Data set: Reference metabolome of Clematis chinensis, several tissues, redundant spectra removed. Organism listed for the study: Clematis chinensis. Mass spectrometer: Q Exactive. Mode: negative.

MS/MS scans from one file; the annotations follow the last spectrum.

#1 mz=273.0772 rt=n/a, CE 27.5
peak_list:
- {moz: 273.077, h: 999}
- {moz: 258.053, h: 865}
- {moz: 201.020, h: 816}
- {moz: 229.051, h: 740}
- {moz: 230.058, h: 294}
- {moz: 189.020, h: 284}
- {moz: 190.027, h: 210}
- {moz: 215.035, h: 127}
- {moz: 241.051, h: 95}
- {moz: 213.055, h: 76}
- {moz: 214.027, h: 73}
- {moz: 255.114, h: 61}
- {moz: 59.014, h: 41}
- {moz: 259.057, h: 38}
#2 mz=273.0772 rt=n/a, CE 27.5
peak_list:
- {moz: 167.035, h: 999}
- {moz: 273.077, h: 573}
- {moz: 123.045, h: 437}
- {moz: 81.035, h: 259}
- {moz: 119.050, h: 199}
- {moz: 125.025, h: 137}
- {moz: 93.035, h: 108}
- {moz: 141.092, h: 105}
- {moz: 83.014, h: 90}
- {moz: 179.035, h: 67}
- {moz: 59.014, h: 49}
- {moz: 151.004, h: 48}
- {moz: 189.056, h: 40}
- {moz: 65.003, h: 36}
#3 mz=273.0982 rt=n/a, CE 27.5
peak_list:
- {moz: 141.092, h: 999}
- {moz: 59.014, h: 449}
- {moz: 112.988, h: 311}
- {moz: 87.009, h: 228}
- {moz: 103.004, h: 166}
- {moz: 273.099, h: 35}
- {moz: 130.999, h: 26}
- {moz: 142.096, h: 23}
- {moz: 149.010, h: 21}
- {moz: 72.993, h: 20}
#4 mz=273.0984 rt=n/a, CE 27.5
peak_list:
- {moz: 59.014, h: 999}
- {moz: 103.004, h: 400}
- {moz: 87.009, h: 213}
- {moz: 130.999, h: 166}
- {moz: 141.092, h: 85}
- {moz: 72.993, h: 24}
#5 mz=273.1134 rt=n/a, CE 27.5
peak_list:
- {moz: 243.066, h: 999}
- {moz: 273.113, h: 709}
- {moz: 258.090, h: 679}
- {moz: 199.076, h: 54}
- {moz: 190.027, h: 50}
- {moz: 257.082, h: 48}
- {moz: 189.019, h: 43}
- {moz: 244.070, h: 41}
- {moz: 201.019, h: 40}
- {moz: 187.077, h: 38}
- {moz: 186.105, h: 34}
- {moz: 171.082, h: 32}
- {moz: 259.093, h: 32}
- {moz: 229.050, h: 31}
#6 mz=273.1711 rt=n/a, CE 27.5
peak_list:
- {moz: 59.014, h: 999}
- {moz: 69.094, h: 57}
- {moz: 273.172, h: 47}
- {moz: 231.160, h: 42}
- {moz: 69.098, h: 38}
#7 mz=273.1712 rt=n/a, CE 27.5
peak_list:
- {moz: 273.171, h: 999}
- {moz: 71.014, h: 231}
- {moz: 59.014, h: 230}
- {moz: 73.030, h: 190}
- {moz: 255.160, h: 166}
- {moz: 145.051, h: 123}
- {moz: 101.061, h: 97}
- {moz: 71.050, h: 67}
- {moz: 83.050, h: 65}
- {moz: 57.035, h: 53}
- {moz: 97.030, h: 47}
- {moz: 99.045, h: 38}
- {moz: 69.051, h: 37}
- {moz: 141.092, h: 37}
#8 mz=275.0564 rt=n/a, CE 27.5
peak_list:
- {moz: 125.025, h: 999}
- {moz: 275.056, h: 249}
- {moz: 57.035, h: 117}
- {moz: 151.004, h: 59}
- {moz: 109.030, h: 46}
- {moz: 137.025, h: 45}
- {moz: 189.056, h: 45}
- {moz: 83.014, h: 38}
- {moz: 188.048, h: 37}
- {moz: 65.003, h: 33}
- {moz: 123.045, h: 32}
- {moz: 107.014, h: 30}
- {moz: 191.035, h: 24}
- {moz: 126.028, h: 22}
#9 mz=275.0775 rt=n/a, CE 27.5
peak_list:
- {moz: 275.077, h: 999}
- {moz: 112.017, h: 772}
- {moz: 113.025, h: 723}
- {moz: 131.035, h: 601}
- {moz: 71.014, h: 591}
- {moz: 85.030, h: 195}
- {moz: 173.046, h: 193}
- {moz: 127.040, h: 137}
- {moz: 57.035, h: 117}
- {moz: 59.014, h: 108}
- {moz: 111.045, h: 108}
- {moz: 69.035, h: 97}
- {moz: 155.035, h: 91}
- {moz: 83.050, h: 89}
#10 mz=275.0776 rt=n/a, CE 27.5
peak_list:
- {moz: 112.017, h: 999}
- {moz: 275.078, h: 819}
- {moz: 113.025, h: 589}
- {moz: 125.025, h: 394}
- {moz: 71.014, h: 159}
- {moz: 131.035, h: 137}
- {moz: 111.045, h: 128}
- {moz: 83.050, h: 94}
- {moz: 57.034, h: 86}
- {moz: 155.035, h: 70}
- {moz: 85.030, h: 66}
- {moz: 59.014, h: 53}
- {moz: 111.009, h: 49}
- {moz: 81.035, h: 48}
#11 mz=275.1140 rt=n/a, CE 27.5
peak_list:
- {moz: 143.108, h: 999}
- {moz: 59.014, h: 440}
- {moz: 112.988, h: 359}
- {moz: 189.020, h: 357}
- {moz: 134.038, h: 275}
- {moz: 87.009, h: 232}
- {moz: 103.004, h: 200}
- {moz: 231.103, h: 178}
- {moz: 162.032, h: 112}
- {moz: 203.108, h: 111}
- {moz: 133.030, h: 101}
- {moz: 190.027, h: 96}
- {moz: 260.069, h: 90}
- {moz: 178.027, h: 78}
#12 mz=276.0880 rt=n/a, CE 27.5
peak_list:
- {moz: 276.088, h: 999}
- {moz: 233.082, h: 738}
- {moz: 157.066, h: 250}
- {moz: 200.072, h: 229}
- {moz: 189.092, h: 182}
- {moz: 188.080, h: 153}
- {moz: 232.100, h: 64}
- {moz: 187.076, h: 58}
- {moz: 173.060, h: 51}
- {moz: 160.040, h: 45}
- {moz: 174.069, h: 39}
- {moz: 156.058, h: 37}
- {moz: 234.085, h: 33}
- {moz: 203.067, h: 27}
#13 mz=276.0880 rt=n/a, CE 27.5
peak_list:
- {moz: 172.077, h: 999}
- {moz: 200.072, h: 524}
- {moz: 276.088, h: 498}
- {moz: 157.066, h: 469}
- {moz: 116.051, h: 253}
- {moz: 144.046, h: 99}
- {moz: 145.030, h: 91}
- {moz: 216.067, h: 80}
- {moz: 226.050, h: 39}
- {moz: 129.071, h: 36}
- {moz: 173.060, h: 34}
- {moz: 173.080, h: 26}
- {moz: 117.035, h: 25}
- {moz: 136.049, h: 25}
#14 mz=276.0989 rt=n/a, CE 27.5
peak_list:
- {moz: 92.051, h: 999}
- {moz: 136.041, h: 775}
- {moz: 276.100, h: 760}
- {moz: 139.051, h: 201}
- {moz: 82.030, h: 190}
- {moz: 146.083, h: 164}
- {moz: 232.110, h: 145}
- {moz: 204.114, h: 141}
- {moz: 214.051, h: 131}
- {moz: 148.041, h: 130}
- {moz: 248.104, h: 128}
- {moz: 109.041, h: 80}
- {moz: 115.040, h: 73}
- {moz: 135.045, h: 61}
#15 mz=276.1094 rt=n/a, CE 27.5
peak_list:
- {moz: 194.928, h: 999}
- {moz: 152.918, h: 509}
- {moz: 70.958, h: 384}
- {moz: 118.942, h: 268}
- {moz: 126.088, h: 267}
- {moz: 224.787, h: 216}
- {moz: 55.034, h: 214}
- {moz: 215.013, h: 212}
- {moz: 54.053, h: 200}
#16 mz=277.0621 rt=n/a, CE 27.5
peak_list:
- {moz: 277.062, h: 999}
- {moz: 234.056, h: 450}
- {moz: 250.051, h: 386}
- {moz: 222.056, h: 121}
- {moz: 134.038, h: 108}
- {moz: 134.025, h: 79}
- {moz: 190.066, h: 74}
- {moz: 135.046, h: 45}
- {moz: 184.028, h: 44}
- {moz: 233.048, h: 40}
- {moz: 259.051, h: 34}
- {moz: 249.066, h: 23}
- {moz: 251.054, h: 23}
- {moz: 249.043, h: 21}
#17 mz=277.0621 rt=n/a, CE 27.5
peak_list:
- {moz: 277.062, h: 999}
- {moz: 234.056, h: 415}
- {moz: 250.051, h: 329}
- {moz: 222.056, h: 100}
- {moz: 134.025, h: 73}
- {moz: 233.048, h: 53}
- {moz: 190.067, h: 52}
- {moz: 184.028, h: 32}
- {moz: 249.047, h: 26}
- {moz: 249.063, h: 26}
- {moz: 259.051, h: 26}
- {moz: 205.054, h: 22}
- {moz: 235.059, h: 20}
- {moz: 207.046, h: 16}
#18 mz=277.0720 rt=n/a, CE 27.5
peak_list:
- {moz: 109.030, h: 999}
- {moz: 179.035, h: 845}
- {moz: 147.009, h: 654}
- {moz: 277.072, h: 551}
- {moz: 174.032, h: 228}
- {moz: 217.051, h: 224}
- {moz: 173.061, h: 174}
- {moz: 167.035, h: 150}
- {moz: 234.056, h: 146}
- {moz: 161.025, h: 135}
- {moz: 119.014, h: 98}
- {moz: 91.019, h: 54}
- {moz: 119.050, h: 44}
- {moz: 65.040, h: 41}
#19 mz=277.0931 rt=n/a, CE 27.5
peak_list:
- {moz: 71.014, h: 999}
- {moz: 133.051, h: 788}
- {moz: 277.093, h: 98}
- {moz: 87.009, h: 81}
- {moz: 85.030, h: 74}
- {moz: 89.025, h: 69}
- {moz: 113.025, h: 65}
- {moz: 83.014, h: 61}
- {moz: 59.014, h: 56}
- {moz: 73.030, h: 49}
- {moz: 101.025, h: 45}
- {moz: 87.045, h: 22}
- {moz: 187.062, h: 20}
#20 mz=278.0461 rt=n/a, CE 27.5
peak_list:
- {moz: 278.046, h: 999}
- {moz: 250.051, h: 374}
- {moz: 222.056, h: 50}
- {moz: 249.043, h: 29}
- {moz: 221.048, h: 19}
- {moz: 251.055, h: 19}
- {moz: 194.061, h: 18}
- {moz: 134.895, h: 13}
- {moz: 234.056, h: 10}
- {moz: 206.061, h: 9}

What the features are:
1 (273.0772): C15H13O5-; most likely C15H14O5 as [M-H]-. No structure assigned. Confidence 0.98.
Peak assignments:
59.014 C2H3O2-
190.027 C10H6O4-•
213.055 C13H9O3- (loss of C2H4O2)
215.035 C12H7O4- (loss of C3H6O)
229.051 C13H9O4- (loss of C2H4O)
230.058 C13H10O4-•
241.051 C14H9O4- (loss of CH4O)
258.053 C14H10O5-•
273.077 C15H13O5- (precursor)
2 (273.0772): Neutral formula C15H14O5 ([M-H]-); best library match phloretin, SMILES O=C(CCc1ccc(O)cc1)c1c(O)cc(O)cc1O.
Peak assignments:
59.014 C2H3O2-
65.003 C4HO-
81.035 C5H5O-
83.014 C4H3O2-
93.035 C6H5O-
119.050 C8H7O-
123.045 C7H7O2-
125.025 C6H5O3-
167.035 C8H7O4-
179.035 C9H7O4- (loss of C6H6O)
189.056 C11H9O3- (loss of C4H4O2)
273.077 C15H13O5- (precursor)
3 (273.0982): C12H17O7-; most likely C12H18O7 as [M-H]-. No structure assigned. Confidence 0.99.
Peak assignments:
59.014 C2H3O2-
87.009 C3H3O3-
103.004 C3H3O4-
112.988 C4HO4-
141.092 C8H13O2-
273.099 C12H17O7- (precursor)
4 (273.0984): C12H17O7-; most likely C12H18O7 as [M-H]-. No structure assigned.
Peak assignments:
59.014 C2H3O2-
87.009 C3H3O3-
103.004 C3H3O4-
130.999 C4H3O5-
141.092 C8H13O2-
5 (273.1134): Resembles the [M-H]- spectrum of 6-methoxy-7-(3-methylbut-2-enoxy)chromen-2-one (COc1cc2ccc(=O)oc2cc1OCC=C(C)C, m/z 259.0976); the precursor differs by +CH2. Formula C16H18O4, [M-H]-. The scaffold is a hypothesis.
Peak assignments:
199.076 C13H11O2- (loss of C3H6O2)
229.050 C13H9O4- (loss of C3H8)
243.066 C14H11O4- (loss of C2H6)
257.082 C15H13O4- (loss of CH4)
258.090 C15H14O4-•
273.113 C16H17O4- (precursor)
6 (273.1711): Composition C14H25O5-; not identified further.
Peak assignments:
59.014 C2H3O2-
231.160 C12H23O4- (loss of C2H2O)
273.172 C14H25O5- (precursor)
7 (273.1712): C14H25O5-; most likely C14H26O5 as [M-H]-. No structure assigned.
Peak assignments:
57.035 C3H5O-
59.014 C2H3O2-
71.014 C3H3O2-
71.050 C4H7O-
73.030 C3H5O2-
83.050 C5H7O-
97.030 C5H5O2-
99.045 C5H7O2-
101.061 C5H9O2-
141.092 C8H13O2-
145.051 C6H9O4-
255.160 C14H23O4- (loss of H2O)
273.171 C14H25O5- (precursor)
8 (275.0564): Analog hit: 4H-1-Benzopyran-4-one, 2-(2,6-dihydroxyphenyl)-2,3-dihydro-5,7-dihydroxy-, (2S)- | O=C1CC(c2c(O)cccc2O)Oc2cc(O)cc(O)c21 | [M-H]- | delta -12.0000 | -C. That gives C14H12O6 ([M-H]-). Treat the relationship as a lead only.
Peak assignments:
57.035 C3H5O-
65.003 C4HO-
83.014 C4H3O2-
109.030 C6H5O2-
123.045 C7H7O2-
125.025 C6H5O3-
275.056 C14H11O6- (precursor)
9 (275.0775): C11H15O8-; most likely C11H16O8 as [M-H]-. No structure assigned.
Possible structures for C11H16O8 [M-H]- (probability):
CC1=C(OC2OC(CO)C(O)C(O)C2O)C(=O)CO1, p=0.13
something else, p=0.87
Peak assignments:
57.035 C3H5O-
59.014 C2H3O2-
69.035 C4H5O-
71.014 C3H3O2-
83.050 C5H7O-
85.030 C4H5O2-
111.045 C6H7O2-
112.017 C5H4O3-•
113.025 C5H5O3-
127.040 C6H7O3-
131.035 C5H7O4-
155.035 C7H7O4-
173.046 C7H9O5-
275.077 C11H15O8- (precursor)
10 (275.0776): C11H15O8-; most likely C11H16O8 as [M-H]-. No structure assigned. Confidence 0.98.
Possible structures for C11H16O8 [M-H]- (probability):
CC1=C(OC2OC(CO)C(O)C(O)C2O)C(=O)CO1, p=0.13
something else, p=0.87
Peak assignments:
57.034 C3H5O-
59.014 C2H3O2-
71.014 C3H3O2-
81.035 C5H5O-
83.050 C5H7O-
85.030 C4H5O2-
111.009 C5H3O3-
111.045 C6H7O2-
112.017 C5H4O3-•
113.025 C5H5O3-
125.025 C6H5O3-
131.035 C5H7O4-
155.035 C7H7O4-
275.078 C11H15O8- (precursor)
11 (275.1140): C12H19O7-; most likely C12H20O7 as [M-H]-. No structure assigned. Confidence 0.93.
Possible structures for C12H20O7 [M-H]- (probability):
2,3-dihydroxy-4-octanoyloxy-4-oxobutanoic acid, CCCCCCCC(=O)OC(=O)C(O)C(O)C(=O)O, p=0.36
2-hydroxy-3-octanoyloxybutanedioic acid, CCCCCCCC(=O)OC(C(=O)O)C(O)C(=O)O (in silico), p=0.08
something else, p=0.56
Peak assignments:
59.014 C2H3O2-
87.009 C3H3O3-
103.004 C3H3O4-
112.988 C4HO4-
133.030 C8H5O2-
134.038 C8H6O2-•
143.108 C8H15O2-
162.032 C9H6O3-•
12 (276.0880): Composition C14H14NO5-; not identified further.
Possible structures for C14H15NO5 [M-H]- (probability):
carbamoyl 6-(1-methoxypropyl)-1-benzofuran-3-carboxylate, CCC(OC)c1ccc2c(C(=O)OC(N)=O)coc2c1, p=0.09
COC(=O)C(Cc1ccccc1)NC(=O)C=CC(=O)O, p=0.04
something else, p=0.87
Peak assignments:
157.066 C11H9O-
187.076 C12H11O2- (loss of C2H3NO3)
189.092 C12H13O2- (loss of C2HNO3)
200.072 C12H10NO2- (loss of C2H4O3)
233.082 C13H13O4- (loss of HNCO)
276.088 C14H14NO5- (precursor)
13 (276.0880): C14H14NO5-; most likely C14H15NO5 as [M-H]-. No structure assigned. Confidence 0.97.
Possible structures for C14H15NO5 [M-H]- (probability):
methyl 2-benzoyl-3-hydroxy-6-oxopiperidine-3-carboxylate, COC(=O)C1(O)CCC(=O)NC1C(=O)c1ccccc1, p=0.08
COC(=O)C(Cc1ccccc1)=NC(=O)CCC(=O)O, p=0.08
something else, p=0.84
Peak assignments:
116.051 C8H6N-
144.046 C9H6NO-
145.030 C9H5O2-
157.066 C11H9O-
172.077 C11H10NO-
200.072 C12H10NO2- (loss of C2H4O3)
216.067 C12H10NO3- (loss of C2H4O2)
276.088 C14H14NO5- (precursor)
14 (276.0989): Composition C13H14N3O4-; not identified further.
Peak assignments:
82.030 C4H4NO-
92.051 C6H6N-
109.041 C5H5N2O-
115.040 C5H7O3-
135.045 C8H7O2-
136.041 C7H6NO2-
139.051 C6H7N2O2-
148.041 C8H6NO2-
204.114 C11H14N3O- (loss of C2O3)
214.051 C12H8NO3- (loss of CH6N2O)
232.110 C12H14N3O2- (loss of CO2)
248.104 C12H14N3O3- (loss of CO)
276.100 C13H14N3O4- (precursor)
15 (276.1094): Unassigned.
16 (277.0621): C16H9N2O3-; most likely C16H10N2O3 as [M-H]-. No structure assigned. Confidence 0.97.
Peak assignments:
134.025 C7H4NO2-
190.066 C14H8N- (loss of C2HNO3)
222.056 C14H8NO2- (loss of C2HNO)
234.056 C15H8NO2- (loss of HNCO)
250.051 C15H8NO3- (loss of HCN)
277.062 C16H9N2O3- (precursor)
17 (277.0621): C16H9N2O3-; most likely C16H10N2O3 as [M-H]-. No structure assigned.
Peak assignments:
134.025 C7H4NO2-
190.067 C14H8N- (loss of C2HNO3)
222.056 C14H8NO2- (loss of C2HNO)
234.056 C15H8NO2- (loss of HNCO)
250.051 C15H8NO3- (loss of HCN)
277.062 C16H9N2O3- (precursor)
18 (277.0720): Composition C14H13O6-; not identified further. Confidence 0.99.
Peak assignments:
65.040 C5H5-
109.030 C6H5O2-
119.050 C8H7O-
161.025 C9H5O3-
167.035 C8H7O4-
173.061 C11H9O2-
174.032 C10H6O3-•
179.035 C9H7O4- (loss of C5H6O2)
217.051 C12H9O4- (loss of C2H4O2)
277.072 C14H13O6- (precursor)
19 (277.0931): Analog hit: 4,4-dimethyl-3-[(2S,3R,4S,5S,6R)-3,4,5-trihydroxy-6-(hydroxymethyl)oxan-2-yl]oxyoxolan-2-one | CC1(C)COC(=O)C1OC1OC(CO)C(O)C(O)C1O | [M-H]- | delta -14.0157 | -CH2. Ion C11H17O8-, neutral C11H18O8. Likely change: one CH2 fewer (demethylated form or lower homolog). The link is tentative.
Peak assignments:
59.014 C2H3O2-
71.014 C3H3O2-
73.030 C3H5O2-
83.014 C4H3O2-
85.030 C4H5O2-
87.009 C3H3O3-
101.025 C4H5O3-
113.025 C5H5O3-
133.051 C5H9O4-
277.093 C11H17O8- (precursor)
20 (278.0461): C16H8NO4-; most likely C16H9NO4 as [M-H]-. No structure assigned. Confidence 0.99.
Possible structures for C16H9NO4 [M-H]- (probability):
O=C1Nc2cc3cc(O)ccc3c3c4c(cc1c23)OCO4, p=0.06
O=C1Nc2cc3ccccc3c3c4c(c(O)c1c23)OCO4, p=0.05
Aristololactam IIIa, O=C1Nc2cc3ccc(O)cc3c3c4c(cc1c23)OCO4, p=0.03
something else, p=0.86
Peak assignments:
194.061 C13H8NO- (loss of C3O3)
222.056 C14H8NO2- (loss of C2O2)
250.051 C15H8NO3- (loss of CO)
278.046 C16H8NO4- (precursor)
